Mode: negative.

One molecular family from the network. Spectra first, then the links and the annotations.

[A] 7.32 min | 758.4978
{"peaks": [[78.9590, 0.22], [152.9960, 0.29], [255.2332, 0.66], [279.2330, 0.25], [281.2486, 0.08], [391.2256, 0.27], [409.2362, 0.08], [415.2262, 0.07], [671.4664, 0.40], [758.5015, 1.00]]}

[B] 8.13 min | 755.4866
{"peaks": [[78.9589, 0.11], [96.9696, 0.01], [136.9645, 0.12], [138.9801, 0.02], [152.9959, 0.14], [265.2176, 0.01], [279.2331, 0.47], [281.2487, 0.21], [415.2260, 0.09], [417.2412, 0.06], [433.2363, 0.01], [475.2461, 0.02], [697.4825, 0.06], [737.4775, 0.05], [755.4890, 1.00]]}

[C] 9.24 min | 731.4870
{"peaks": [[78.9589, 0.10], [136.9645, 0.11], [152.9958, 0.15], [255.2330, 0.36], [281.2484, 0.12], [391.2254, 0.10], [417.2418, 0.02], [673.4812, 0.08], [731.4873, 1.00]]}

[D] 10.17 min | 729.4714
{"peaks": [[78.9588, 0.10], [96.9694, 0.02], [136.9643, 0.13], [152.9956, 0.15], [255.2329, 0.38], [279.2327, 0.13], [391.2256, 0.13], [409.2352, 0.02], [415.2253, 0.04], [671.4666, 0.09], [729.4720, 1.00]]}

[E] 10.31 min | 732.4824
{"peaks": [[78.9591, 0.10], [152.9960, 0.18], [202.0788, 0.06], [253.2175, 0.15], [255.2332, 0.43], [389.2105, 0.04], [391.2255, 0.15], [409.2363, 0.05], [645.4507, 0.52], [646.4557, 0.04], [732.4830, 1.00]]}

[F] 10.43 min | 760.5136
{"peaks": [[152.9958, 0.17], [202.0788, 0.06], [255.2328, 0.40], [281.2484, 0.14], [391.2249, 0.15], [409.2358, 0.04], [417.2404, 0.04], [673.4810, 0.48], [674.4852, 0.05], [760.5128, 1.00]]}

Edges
A vs E: delta m/z 26.0154, +C2H2
A vs D: delta m/z 29.0264, +CH3N
F vs A: delta m/z 2.0158, +H2
C vs D: delta m/z 2.0156, +H2
B vs D: delta m/z 26.0152, +C2H2

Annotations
A: Head-group and chain ions give phosphatidylserine: PS 16:0_18:2, C40H74NO10P, [M-H]-.
E: phosphatidylserine; PS 16:0_16:1; C38H72NO10P; [M-H]-.
D: Ion C39H70O10P-, likely [M-H]- of C39H71O10P; structure open. Class: Glycerophospholipids.
F: [M-H]- of PS 16:0_18:1, C40H76NO10P (rule-based lipid annotation).
C: Ion C39H72O10P-, likely [M-H]- of C39H73O10P; structure open.
B: PG 17:2_18:2, C41H73O10P, [M-H]-; phosphatidylglycerol (or its isomer BMP) by its class-specific fragments. Chain lengths come from the fragments; sn-positions and double-bond positions are open.
